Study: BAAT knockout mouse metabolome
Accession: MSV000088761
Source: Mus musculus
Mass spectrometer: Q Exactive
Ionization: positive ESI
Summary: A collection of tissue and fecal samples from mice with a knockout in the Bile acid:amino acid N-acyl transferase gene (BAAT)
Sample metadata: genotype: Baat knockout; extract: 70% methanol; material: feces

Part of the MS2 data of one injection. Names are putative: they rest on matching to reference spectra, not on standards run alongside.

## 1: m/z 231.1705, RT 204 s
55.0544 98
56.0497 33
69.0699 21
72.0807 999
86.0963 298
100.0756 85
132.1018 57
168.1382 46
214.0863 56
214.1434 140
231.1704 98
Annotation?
Ion C11H23N2O3+, likely [M+H]+ of C11H22N2O3; structure open. Likely class: Carboxylic acids and derivatives.
Peak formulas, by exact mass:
55.0544 = C4H7+
72.0807 = C4H10N+
86.0963 = C5H12N+
100.0756 = C5H10NO+
132.1018 = C6H14NO2+ (C5H9NO lost)
168.1382 = C10H18NO+ (CH5NO2 lost)
214.1434 = C11H20NO3+ (NH3 lost)
231.1704 = C11H23N2O3+ (precursor)
Structure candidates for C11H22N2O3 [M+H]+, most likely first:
Valylleucine, CC(C)CC(NC(=O)C(N)C(C)C)C(=O)O: 0.15
ValylIsoleucine, CCC(C)C(NC(=O)C(N)C(C)C)C(=O)O: 0.09
something else: 0.76

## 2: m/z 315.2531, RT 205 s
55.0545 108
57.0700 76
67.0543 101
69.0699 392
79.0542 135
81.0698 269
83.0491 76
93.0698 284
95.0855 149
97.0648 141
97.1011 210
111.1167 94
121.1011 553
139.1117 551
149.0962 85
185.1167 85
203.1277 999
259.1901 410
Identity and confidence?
[M+H]+, C18H34O4, CCCCOC(=O)CCCCCCCCC(=O)OCCCC, Dibutyl sebacate [level 2]. Class: Lipids and lipid-like molecules > Fatty Acyls.
Peak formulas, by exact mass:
55.0545 = C4H7+
57.0700 = C4H9+ (piece *CCCC)
67.0543 = C5H7+
69.0699 = C5H9+
79.0542 = C6H7+
81.0698 = C6H9+
83.0491 = C5H7O+
93.0698 = C7H9+
95.0855 = C7H11+
97.0648 = C6H9O+
97.1011 = C7H13+
111.1167 = C8H15+
121.1011 = C9H13+
139.1117 = C9H15O+
149.0962 = C10H13O+
185.1167 = C10H17O3+
203.1277 = C10H19O4+
259.1901 = C14H27O4+ (piece *OC(=O)CCCCCCCCC(=O)OCCCC)

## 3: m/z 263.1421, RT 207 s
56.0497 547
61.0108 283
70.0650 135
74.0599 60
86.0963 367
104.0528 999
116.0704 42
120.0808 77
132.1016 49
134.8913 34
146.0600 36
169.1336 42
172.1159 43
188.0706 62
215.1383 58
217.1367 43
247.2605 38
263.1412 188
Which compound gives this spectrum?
Ion C11H23N2O3S+, likely [M+H]+ of C11H22N2O3S; structure open. Likely class: Carboxylic acids and derivatives.
Peak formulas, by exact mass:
56.0497 = C3H6N+
61.0108 = C2H5S+
70.0650 = C4H8N+
74.0599 = C3H8NO+
86.0963 = C5H12N+
104.0528 = C4H10NS+
116.0704 = C5H10NO2+
120.0808 = C8H10N+
132.1016 = C6H14NO2+
169.1336 = C9H17N2O+ (C2H6O2S lost)
172.1159 = C9H18NS+ (C2H5NO3 lost)
215.1383 = C10H19N2O3+ (CH4S lost)
217.1367 = C10H21N2OS+ (CH2O2 lost)
263.1412 = C11H23N2O3S+ (precursor)
Structure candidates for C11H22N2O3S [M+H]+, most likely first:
methionylisoleucine, CCC(C)C(NC(=O)C(N)CCSC)C(=O)O: 0.30
Met-Leu, CSCCC(N)C(=O)NC(CC(C)C)C(=O)O: 0.17
something else: 0.53

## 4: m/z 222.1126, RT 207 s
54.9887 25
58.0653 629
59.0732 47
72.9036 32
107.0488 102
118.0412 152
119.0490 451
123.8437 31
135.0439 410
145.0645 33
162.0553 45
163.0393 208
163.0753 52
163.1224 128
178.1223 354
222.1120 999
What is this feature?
Composition C12H16NO3+; not identified further.
Peak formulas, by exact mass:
58.0653 = C3H8N+
107.0488 = C7H7O+
118.0412 = C8H6O+•
119.0490 = C8H7O+
135.0439 = C8H7O2+ (C4H9NO lost)
145.0645 = C10H9O+ (C2H7NO2 lost)
162.0553 = C9H8NO2+ (C3H8O lost)
163.0393 = C9H7O3+ (C3H9N lost)
163.0753 = C10H11O2+ (C2H5NO lost)
178.1223 = C11H16NO+ (CO2 lost)
222.1120 = C12H16NO3+ (precursor)

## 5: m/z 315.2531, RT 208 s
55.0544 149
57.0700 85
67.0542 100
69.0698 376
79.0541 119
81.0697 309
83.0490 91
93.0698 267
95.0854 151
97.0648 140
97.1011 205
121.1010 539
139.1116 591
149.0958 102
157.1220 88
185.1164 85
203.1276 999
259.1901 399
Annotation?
Level 2: Dibutyl sebacate | C18H34O4 | [M+H]+ | CCCCOC(=O)CCCCCCCCC(=O)OCCCC.
Peak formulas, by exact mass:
55.0544 = C4H7+
57.0700 = C4H9+ (piece *CCCC)
67.0542 = C5H7+
69.0698 = C5H9+
79.0541 = C6H7+
81.0697 = C6H9+
83.0490 = C5H7O+
93.0698 = C7H9+
95.0854 = C7H11+
97.0648 = C6H9O+
97.1011 = C7H13+
121.1010 = C9H13+
139.1116 = C9H15O+
149.0958 = C10H13O+
157.1220 = C9H17O2+ (piece *CCCCC(=O)OCCCC)
185.1164 = C10H17O3+
203.1276 = C10H19O4+
259.1901 = C14H27O4+ (piece *OC(=O)CCCCCCCCC(=O)OCCCC)

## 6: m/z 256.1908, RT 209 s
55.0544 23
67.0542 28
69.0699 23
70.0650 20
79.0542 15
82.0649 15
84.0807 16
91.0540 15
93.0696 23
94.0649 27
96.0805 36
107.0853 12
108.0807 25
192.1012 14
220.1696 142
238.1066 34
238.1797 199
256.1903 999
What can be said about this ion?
Composition C14H26NO3+; not identified further.
Peak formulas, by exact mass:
55.0544 = C4H7+
67.0542 = C5H7+
69.0699 = C5H9+
70.0650 = C4H8N+
79.0542 = C6H7+
82.0649 = C5H8N+
84.0807 = C5H10N+
91.0540 = C7H7+
93.0696 = C7H9+
94.0649 = C6H8N+
96.0805 = C6H10N+
107.0853 = C8H11+
108.0807 = C7H10N+
220.1696 = C14H22NO+ (2 H2O lost)
238.1797 = C14H24NO2+ (H2O lost)
256.1903 = C14H26NO3+ (precursor)

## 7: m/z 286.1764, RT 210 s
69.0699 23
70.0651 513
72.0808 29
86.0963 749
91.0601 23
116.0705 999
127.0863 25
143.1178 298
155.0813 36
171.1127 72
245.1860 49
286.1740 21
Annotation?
Ion C13H24N3O4+, likely [M+H]+ of C13H23N3O4; structure open. Likely class: Carboxylic acids and derivatives.
Peak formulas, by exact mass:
70.0651 = C4H8N+
86.0963 = C5H12N+
116.0705 = C5H10NO2+
143.1178 = C7H15N2O+
171.1127 = C8H15N2O2+
286.1740 = C13H24N3O4+ (precursor)
Structure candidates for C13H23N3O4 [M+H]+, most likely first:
Ala-Val-Pro, CC(N)C(=O)NC(C(=O)N1CCCC1C(=O)O)C(C)C: 0.51
Val-Ala-Pro, CC(NC(=O)C(N)C(C)C)C(=O)N1CCCC1C(=O)O: 0.04
CC(C)CC(N)C(=O)NCC(=O)N1CCCC1C(=O)O: 0.04
something else: 0.41

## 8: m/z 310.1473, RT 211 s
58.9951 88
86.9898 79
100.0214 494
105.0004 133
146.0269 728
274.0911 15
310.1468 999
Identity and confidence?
Formula C16H23NO3S ([M+H]+), rings plus double bonds: 6. No structure assigned.
Peak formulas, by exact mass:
58.9951 = C2H3S+
86.9898 = C3H3OS+
100.0214 = C4H6NS+
105.0004 = C3H5O2S+
146.0269 = C5H8NO2S+
310.1468 = C16H24NO3S+ (precursor)

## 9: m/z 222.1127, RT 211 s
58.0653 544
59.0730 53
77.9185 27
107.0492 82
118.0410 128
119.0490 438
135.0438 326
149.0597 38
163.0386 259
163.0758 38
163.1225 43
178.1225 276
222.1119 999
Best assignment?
Composition C12H16NO3+; not identified further.
Peak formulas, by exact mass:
58.0653 = C3H8N+
107.0492 = C7H7O+
118.0410 = C8H6O+•
119.0490 = C8H7O+
135.0438 = C8H7O2+ (C4H9NO lost)
149.0597 = C9H9O2+ (C3H7NO lost)
163.0386 = C9H7O3+ (C3H9N lost)
163.0758 = C10H11O2+ (C2H5NO lost)
178.1225 = C11H16NO+ (CO2 lost)
222.1119 = C12H16NO3+ (precursor)

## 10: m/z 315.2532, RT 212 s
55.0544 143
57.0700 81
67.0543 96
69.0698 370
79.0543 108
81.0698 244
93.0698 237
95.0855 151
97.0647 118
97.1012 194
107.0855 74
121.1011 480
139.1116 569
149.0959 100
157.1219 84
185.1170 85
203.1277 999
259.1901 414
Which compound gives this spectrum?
Putatively Dibutyl sebacate (C18H34O4, [M+H]+): CCCCOC(=O)CCCCCCCCC(=O)OCCCC A positional isomer or stereoisomer could give the same spectrum.
Peak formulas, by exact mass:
55.0544 = C4H7+
57.0700 = C4H9+ (piece *CCCC)
67.0543 = C5H7+
69.0698 = C5H9+
79.0543 = C6H7+
81.0698 = C6H9+
93.0698 = C7H9+
95.0855 = C7H11+
97.0647 = C6H9O+
97.1012 = C7H13+
107.0855 = C8H11+
121.1011 = C9H13+
139.1116 = C9H15O+
149.0959 = C10H13O+
157.1219 = C9H17O2+ (piece *CCCCC(=O)OCCCC)
185.1170 = C10H17O3+
203.1277 = C10H19O4+
259.1901 = C14H27O4+ (piece *OC(=O)CCCCCCCCC(=O)OCCCC)

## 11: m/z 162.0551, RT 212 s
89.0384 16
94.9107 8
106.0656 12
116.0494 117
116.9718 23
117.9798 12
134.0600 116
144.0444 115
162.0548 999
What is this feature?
Ion C9H8NO2+, likely [M+H]+ of C9H7NO2; structure open. Likely class: Quinolines and derivatives.
Peak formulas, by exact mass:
89.0384 = C7H5+ (C2H3NO2 lost)
106.0656 = C7H8N+ (C2O2 lost)
116.0494 = C8H6N+ (CH2O2 lost)
134.0600 = C8H8NO+ (CO lost)
144.0444 = C9H6NO+ (H2O lost)
162.0548 = C9H8NO2+ (precursor)
Structure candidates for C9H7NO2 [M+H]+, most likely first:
Quinoline-4,8-diol, Oc1ccnc2c(O)cccc12: 0.06
quinoline-2,6-diol, Oc1ccc2nc(O)ccc2c1: 0.05
1,5-isoquinolinediol, O=c1[nH]ccc2c(O)cccc12: 0.04
4,6-Dihydroxyquinoline, O=c1cc[nH]c2ccc(O)cc12: 0.04
something else: 0.81

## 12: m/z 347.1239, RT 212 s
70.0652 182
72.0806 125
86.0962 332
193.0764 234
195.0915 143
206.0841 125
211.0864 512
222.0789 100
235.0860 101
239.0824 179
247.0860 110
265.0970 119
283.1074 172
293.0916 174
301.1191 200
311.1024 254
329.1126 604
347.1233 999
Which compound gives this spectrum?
Ion C17H19N2O6+, likely [M+H]+ of C17H18N2O6; structure open.
Peak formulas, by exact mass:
70.0652 = C4H8N+
72.0806 = C4H10N+
86.0962 = C5H12N+
193.0764 = C13H9N2+
195.0915 = C13H11N2+
206.0841 = C14H10N2+•
211.0864 = C13H11N2O+
222.0789 = C14H10N2O+•
235.0860 = C15H11N2O+
247.0860 = C16H11N2O+
265.0970 = C16H13N2O2+ (CH6O4 lost)
283.1074 = C16H15N2O3+ (CH2O2 + H2O lost)
293.0916 = C17H13N2O3+ (3 H2O lost)
301.1191 = C16H17N2O4+ (CH2O2 lost)
311.1024 = C17H15N2O4+ (2 H2O lost)
329.1126 = C17H17N2O5+ (H2O lost)
347.1233 = C17H19N2O6+ (precursor)
Structure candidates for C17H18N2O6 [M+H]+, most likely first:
O=C(O)c1cc2c([nH]c3ccccc32)c(C(O)CC(O)C(O)CO)n1 (in silico): 0.18
something else: 0.82

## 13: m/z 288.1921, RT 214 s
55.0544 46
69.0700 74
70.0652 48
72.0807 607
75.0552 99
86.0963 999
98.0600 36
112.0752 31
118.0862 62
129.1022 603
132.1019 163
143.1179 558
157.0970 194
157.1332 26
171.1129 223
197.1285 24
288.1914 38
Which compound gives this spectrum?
Ion C13H26N3O4+, likely [M+H]+ of C13H25N3O4; structure open. Likely class: Carboxylic acids and derivatives.
Peak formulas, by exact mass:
55.0544 = C4H7+
69.0700 = C5H9+
70.0652 = C4H8N+
72.0807 = C4H10N+
75.0552 = C2H7N2O+
86.0963 = C5H12N+
118.0862 = C5H12NO2+
129.1022 = C6H13N2O+
132.1019 = C6H14NO2+
143.1179 = C7H15N2O+
157.0970 = C7H13N2O2+
171.1129 = C8H15N2O2+
288.1914 = C13H26N3O4+ (precursor)
Structure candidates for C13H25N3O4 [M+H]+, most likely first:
Gly-Val-Leu, CC(C)CC(NC(=O)C(NC(=O)CN)C(C)C)C(=O)O: 0.32
Gly-Val-Ile, CCC(C)C(NC(=O)C(NC(=O)CN)C(C)C)C(=O)O: 0.07
something else: 0.61

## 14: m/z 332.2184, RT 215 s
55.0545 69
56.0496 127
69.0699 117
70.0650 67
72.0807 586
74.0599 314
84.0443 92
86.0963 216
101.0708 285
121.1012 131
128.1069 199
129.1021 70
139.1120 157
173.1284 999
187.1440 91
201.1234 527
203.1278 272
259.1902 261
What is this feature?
Ion C15H30N3O5+, likely [M+H]+ of C15H29N3O5; structure open.
Peak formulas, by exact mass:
55.0545 = C4H7+
56.0496 = C3H6N+
69.0699 = C5H9+
70.0650 = C4H8N+
72.0807 = C4H10N+
74.0599 = C3H8NO+
84.0443 = C4H6NO+
86.0963 = C5H12N+
101.0708 = C4H9N2O+
121.1012 = C9H13+
128.1069 = C7H14NO+
129.1021 = C6H13N2O+
139.1120 = C9H15O+
173.1284 = C8H17N2O2+
187.1440 = C9H19N2O2+
201.1234 = C9H17N2O3+
203.1278 = C10H19O4+
259.1902 = C14H27O4+ (CH3N3O lost)
Structure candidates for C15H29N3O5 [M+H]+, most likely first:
Thr-Val-Ile, CCC(C)C(NC(=O)C(NC(=O)C(N)C(C)O)C(C)C)C(=O)O: 0.21
Thr-Val-Leu, CC(C)CC(NC(=O)C(NC(=O)C(N)C(C)O)C(C)C)C(=O)O: 0.17
something else: 0.62

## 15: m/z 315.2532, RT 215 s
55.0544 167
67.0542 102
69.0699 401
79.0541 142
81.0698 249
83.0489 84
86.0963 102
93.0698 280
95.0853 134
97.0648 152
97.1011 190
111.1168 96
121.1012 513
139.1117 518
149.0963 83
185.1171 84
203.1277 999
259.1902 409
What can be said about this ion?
Level 2: Dibutyl sebacate | C18H34O4 | [M+H]+ | CCCCOC(=O)CCCCCCCCC(=O)OCCCC Regioisomers cannot be ruled out by MS2.
Peak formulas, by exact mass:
55.0544 = C4H7+
67.0542 = C5H7+
69.0699 = C5H9+
79.0541 = C6H7+
81.0698 = C6H9+
83.0489 = C5H7O+
93.0698 = C7H9+
95.0853 = C7H11+
97.0648 = C6H9O+
97.1011 = C7H13+
111.1168 = C8H15+
121.1012 = C9H13+
139.1117 = C9H15O+
149.0963 = C10H13O+
185.1171 = C10H17O3+
203.1277 = C10H19O4+
259.1902 = C14H27O4+ (piece *OC(=O)CCCCCCCCC(=O)OCCCC)

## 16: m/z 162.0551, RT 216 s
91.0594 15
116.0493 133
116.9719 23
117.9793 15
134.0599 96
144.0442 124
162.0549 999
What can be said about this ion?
Ion C9H8NO2+, likely [M+H]+ of C9H7NO2; structure open. Likely class: Quinolines and derivatives.
Peak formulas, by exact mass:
116.0493 = C8H6N+ (CH2O2 lost)
134.0599 = C8H8NO+ (CO lost)
144.0442 = C9H6NO+ (H2O lost)
162.0549 = C9H8NO2+ (precursor)
Structure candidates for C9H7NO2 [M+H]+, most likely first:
Quinoline-4,8-diol, Oc1ccnc2c(O)cccc12: 0.06
quinoline-2,6-diol, Oc1ccc2nc(O)ccc2c1: 0.05
1,5-isoquinolinediol, O=c1[nH]ccc2c(O)cccc12: 0.04
4,6-Dihydroxyquinoline, O=c1cc[nH]c2ccc(O)cc12: 0.04
something else: 0.81

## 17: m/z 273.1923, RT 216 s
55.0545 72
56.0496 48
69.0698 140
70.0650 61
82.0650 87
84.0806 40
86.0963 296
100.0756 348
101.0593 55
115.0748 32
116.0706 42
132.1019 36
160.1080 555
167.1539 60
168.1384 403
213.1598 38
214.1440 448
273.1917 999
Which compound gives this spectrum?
Ion C12H25N4O3+, likely [M+H]+ of C12H24N4O3; structure open. Likely class: Carboxylic acids and derivatives.
Peak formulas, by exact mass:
55.0545 = C4H7+
56.0496 = C3H6N+
69.0698 = C5H9+
70.0650 = C4H8N+
82.0650 = C5H8N+
84.0806 = C5H10N+
86.0963 = C5H12N+
100.0756 = C5H10NO+
101.0593 = C5H9O2+
115.0748 = C6H11O2+
116.0706 = C5H10NO2+
132.1019 = C6H14NO2+
160.1080 = C6H14N3O2+
167.1539 = C10H19N2+
168.1384 = C10H18NO+
213.1598 = C11H21N2O2+ (CH4N2O lost)
214.1440 = C11H20NO3+ (CH5N3 lost)
273.1917 = C12H25N4O3+ (precursor)
Structure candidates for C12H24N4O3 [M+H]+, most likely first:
CCC(C)C(NC(=O)CCCCNC(=N)N)C(=O)O (in silico): 0.18
CC(C)CC(NC(=O)CCCCNC(=N)N)C(=O)O (in silico): 0.04
something else: 0.78

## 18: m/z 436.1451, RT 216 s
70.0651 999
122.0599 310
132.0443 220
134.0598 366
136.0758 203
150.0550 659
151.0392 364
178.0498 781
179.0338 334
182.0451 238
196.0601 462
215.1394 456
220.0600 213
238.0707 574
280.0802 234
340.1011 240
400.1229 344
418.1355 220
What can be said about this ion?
Composition C17H26NO12+; not identified further.
Peak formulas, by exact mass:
70.0651 = C4H8N+
122.0599 = C7H8NO+
132.0443 = C8H6NO+
134.0598 = C8H8NO+
136.0758 = C8H10NO+
150.0550 = C8H8NO2+
151.0392 = C8H7O3+
178.0498 = C9H8NO3+
179.0338 = C9H7O4+
182.0451 = C8H8NO4+
196.0601 = C9H10NO4+
220.0600 = C11H10NO4+
238.0707 = C11H12NO5+
400.1229 = C17H22NO10+ (2 H2O lost)
418.1355 = C17H24NO11+ (H2O lost)

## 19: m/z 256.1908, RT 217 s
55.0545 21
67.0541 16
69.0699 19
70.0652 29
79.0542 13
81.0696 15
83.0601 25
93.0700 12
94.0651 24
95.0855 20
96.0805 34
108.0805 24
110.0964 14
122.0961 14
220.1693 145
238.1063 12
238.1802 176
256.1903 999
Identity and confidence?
Composition C14H26NO3+; not identified further.
Peak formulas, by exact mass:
55.0545 = C4H7+
67.0541 = C5H7+
69.0699 = C5H9+
70.0652 = C4H8N+
79.0542 = C6H7+
81.0696 = C6H9+
93.0700 = C7H9+
94.0651 = C6H8N+
95.0855 = C7H11+
96.0805 = C6H10N+
108.0805 = C7H10N+
110.0964 = C7H12N+
122.0961 = C8H12N+
220.1693 = C14H22NO+ (2 H2O lost)
238.1802 = C14H24NO2+ (H2O lost)
256.1903 = C14H26NO3+ (precursor)

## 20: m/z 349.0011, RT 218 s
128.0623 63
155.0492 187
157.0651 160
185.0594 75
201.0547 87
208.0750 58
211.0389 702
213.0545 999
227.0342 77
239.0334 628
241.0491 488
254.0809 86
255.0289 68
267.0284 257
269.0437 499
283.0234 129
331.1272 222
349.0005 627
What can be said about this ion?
Ion C15H9O8S+, likely [M+H]+ of C15H8O8S; structure open.
Peak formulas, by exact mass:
155.0492 = C11H7O+
185.0594 = C12H9O2+
201.0547 = C12H9O3+
211.0389 = C13H7O3+
213.0545 = C13H9O3+
227.0342 = C13H7O4+
241.0491 = C14H9O4+
269.0437 = C15H9O5+ (SO3 lost)
349.0005 = C15H9O8S+ (precursor)

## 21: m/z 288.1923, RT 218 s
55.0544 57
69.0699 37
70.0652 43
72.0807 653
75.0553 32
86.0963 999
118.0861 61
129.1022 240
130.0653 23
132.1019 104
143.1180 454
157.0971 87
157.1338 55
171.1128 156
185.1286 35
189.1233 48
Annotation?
Ion C13H26N3O4+, likely [M+H]+ of C13H25N3O4; structure open. Likely class: Polypeptides.
Peak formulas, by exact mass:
55.0544 = C4H7+
70.0652 = C4H8N+
72.0807 = C4H10N+
86.0963 = C5H12N+
118.0861 = C5H12NO2+
129.1022 = C6H13N2O+
132.1019 = C6H14NO2+
143.1180 = C7H15N2O+
157.0971 = C7H13N2O2+
157.1338 = C8H17N2O+
171.1128 = C8H15N2O2+
189.1233 = C8H17N2O3+ (C5H9NO lost)
Structure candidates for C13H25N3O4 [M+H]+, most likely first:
Val-Gly-Ile, CCC(C)C(NC(=O)CNC(=O)C(N)C(C)C)C(=O)O: 0.36
Val-Gly-Leu, CC(C)CC(NC(=O)CNC(=O)C(N)C(C)C)C(=O)O: 0.09
something else: 0.55

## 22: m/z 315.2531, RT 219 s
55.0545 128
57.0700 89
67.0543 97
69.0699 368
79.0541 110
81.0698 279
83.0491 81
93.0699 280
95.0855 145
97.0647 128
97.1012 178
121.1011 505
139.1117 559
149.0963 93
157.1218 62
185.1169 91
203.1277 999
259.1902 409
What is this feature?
[M+H]+ of Dibutyl sebacate (C18H34O4); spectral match. CCCCOC(=O)CCCCCCCCC(=O)OCCCC Stereochemistry is not determined. Belongs to Fatty Acyls.
Peak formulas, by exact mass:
55.0545 = C4H7+
57.0700 = C4H9+ (piece *CCCC)
67.0543 = C5H7+
69.0699 = C5H9+
79.0541 = C6H7+
81.0698 = C6H9+
83.0491 = C5H7O+
93.0699 = C7H9+
95.0855 = C7H11+
97.0647 = C6H9O+
97.1012 = C7H13+
121.1011 = C9H13+
139.1117 = C9H15O+
149.0963 = C10H13O+
157.1218 = C9H17O2+ (piece *CCCCC(=O)OCCCC)
185.1169 = C10H17O3+
203.1277 = C10H19O4+
259.1902 = C14H27O4+ (piece *OC(=O)CCCCCCCCC(=O)OCCCC)

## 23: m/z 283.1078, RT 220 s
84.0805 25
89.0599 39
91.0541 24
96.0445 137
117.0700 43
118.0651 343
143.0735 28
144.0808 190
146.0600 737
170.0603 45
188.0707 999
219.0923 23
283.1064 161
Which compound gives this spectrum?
Composition C16H15N2O3+; not identified further.
Peak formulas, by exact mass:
96.0445 = C5H6NO+
117.0700 = C9H9+
118.0651 = C8H8N+
144.0808 = C10H10N+
146.0600 = C9H8NO+
170.0603 = C11H8NO+
188.0707 = C11H10NO2+ (C5H5NO lost)
283.1064 = C16H15N2O3+ (precursor)

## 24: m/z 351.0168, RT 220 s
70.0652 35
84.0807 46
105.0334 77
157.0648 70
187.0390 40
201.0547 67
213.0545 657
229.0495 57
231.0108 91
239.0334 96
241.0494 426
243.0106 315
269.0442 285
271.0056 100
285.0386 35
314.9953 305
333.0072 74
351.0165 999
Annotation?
Composition C15H11O8S+; not identified further.
Peak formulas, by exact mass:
105.0334 = C7H5O+
157.0648 = C11H9O+
187.0390 = C11H7O3+
201.0547 = C12H9O3+
213.0545 = C13H9O3+
229.0495 = C13H9O4+
231.0108 = C12H7O3S+
241.0494 = C14H9O4+
243.0106 = C13H7O3S+
269.0442 = C15H9O5+ (H2O3S lost)
285.0386 = C15H9O6+ (H2O2S lost)
333.0072 = C15H9O7S+ (H2O lost)
351.0165 = C15H11O8S+ (precursor)

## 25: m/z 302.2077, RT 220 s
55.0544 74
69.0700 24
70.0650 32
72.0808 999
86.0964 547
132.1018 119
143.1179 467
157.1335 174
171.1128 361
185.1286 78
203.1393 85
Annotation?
Ion C14H28N3O4+, likely [M+H]+ of C14H27N3O4; structure open.
Peak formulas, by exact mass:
55.0544 = C4H7+
72.0808 = C4H10N+
86.0964 = C5H12N+
132.1018 = C6H14NO2+
143.1179 = C7H15N2O+
157.1335 = C8H17N2O+
171.1128 = C8H15N2O2+
185.1286 = C9H17N2O2+
203.1393 = C9H19N2O3+ (C5H9NO lost)
Structure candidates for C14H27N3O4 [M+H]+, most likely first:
Ala-Val-Ile, CCC(C)C(NC(=O)C(NC(=O)C(C)N)C(C)C)C(=O)O: 0.18
Ala-Val-Leu, CC(C)CC(NC(=O)C(NC(=O)C(C)N)C(C)C)C(=O)O: 0.12
something else: 0.70

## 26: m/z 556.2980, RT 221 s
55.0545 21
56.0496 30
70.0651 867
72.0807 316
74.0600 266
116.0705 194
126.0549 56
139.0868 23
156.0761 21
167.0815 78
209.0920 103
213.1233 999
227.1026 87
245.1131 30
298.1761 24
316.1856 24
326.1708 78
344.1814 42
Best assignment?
Ion C25H42N5O9+, likely [M+H]+ of C25H41N5O9; structure open. Likely class: Polypeptides.
Peak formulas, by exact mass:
70.0651 = C4H8N+
72.0807 = C4H10N+
74.0600 = C3H8NO+
116.0705 = C5H10NO2+
126.0549 = C6H8NO2+
167.0815 = C8H11N2O2+
209.0920 = C10H13N2O3+
213.1233 = C10H17N2O3+
227.1026 = C10H15N2O4+
326.1708 = C15H24N3O5+
344.1814 = C15H26N3O6+
Structure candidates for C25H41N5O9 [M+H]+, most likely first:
CC(=O)NC(C(=O)NC(C(=O)NC(C(=O)N1CCCC1C(=O)N1CCCC1C(=O)O)C(C)C)C(C)O)C(C)O (in silico): 0.20
something else: 0.80

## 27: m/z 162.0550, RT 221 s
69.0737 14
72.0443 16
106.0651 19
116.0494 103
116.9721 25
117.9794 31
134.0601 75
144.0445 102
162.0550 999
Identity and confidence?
Ion C9H8NO2+, likely [M+H]+ of C9H7NO2; structure open. Likely class: Quinolines and derivatives.
Peak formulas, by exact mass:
106.0651 = C7H8N+ (C2O2 lost)
116.0494 = C8H6N+ (CH2O2 lost)
134.0601 = C8H8NO+ (CO lost)
144.0445 = C9H6NO+ (H2O lost)
162.0550 = C9H8NO2+ (precursor)
Structure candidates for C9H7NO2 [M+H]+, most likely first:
Quinoline-4,8-diol, Oc1ccnc2c(O)cccc12: 0.06
quinoline-2,6-diol, Oc1ccc2nc(O)ccc2c1: 0.05
1,5-isoquinolinediol, O=c1[nH]ccc2c(O)cccc12: 0.04
4,6-Dihydroxyquinoline, O=c1cc[nH]c2ccc(O)cc12: 0.04
something else: 0.81

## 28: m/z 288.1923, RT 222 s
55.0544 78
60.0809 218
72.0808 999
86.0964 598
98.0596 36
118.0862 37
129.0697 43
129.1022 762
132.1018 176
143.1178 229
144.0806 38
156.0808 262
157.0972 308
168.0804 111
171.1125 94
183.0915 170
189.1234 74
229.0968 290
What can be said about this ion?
Ion C13H26N3O4+, likely [M+H]+ of C13H25N3O4; structure open.
Peak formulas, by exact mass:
55.0544 = C4H7+
60.0809 = C3H10N+
72.0808 = C4H10N+
86.0964 = C5H12N+
129.0697 = C10H9+
129.1022 = C6H13N2O+
132.1018 = C6H14NO2+
143.1178 = C7H15N2O+
156.0808 = C11H10N+
157.0972 = C7H13N2O2+
171.1125 = C8H15N2O2+
189.1234 = C8H17N2O3+ (C5H9NO lost)
Structure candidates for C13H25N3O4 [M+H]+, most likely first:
Val-Gly-Ile, CCC(C)C(NC(=O)CNC(=O)C(N)C(C)C)C(=O)O: 0.14
Val-Gly-Leu, CC(C)CC(NC(=O)CNC(=O)C(N)C(C)C)C(=O)O: 0.11
Gly-Val-Leu, CC(C)CC(NC(=O)C(NC(=O)CN)C(C)C)C(=O)O: 0.03
something else: 0.72

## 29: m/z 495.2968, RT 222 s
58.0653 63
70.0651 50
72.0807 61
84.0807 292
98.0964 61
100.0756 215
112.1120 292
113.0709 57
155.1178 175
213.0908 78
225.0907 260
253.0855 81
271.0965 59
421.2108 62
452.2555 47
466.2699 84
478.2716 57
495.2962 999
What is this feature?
Ion C28H39N4O4+, likely [M+H]+ of C28H38N4O4; structure open. Likely class: Macrolactams.
Peak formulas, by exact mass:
58.0653 = C3H8N+
70.0651 = C4H8N+
72.0807 = C4H10N+
84.0807 = C5H10N+
98.0964 = C6H12N+
100.0756 = C5H10NO+
112.1120 = C7H14N+
113.0709 = C5H9N2O+
155.1178 = C8H15N2O+
213.0908 = C14H13O2+
225.0907 = C15H13O2+
253.0855 = C16H13O3+
271.0965 = C16H15O4+
421.2108 = C25H29N2O4+ (C3H10N2 lost)
452.2555 = C26H34N3O4+ (C2H5N lost)
466.2699 = C27H36N3O4+ (CH3N lost)
495.2962 = C28H39N4O4+ (precursor)
Structure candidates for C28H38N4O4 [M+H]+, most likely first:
O=C1CC2NCCCNCCCCN(CCCN1)C(=O)CCc1ccc(O)c(c1)Oc1ccc2cc1 (in silico): 0.17
O=C1CC2NCCCNCCCCN(CCCN1)C(=O)C(Cc1ccc(O)cc1)c1cc2ccc1O (in silico): 0.03
something else: 0.80
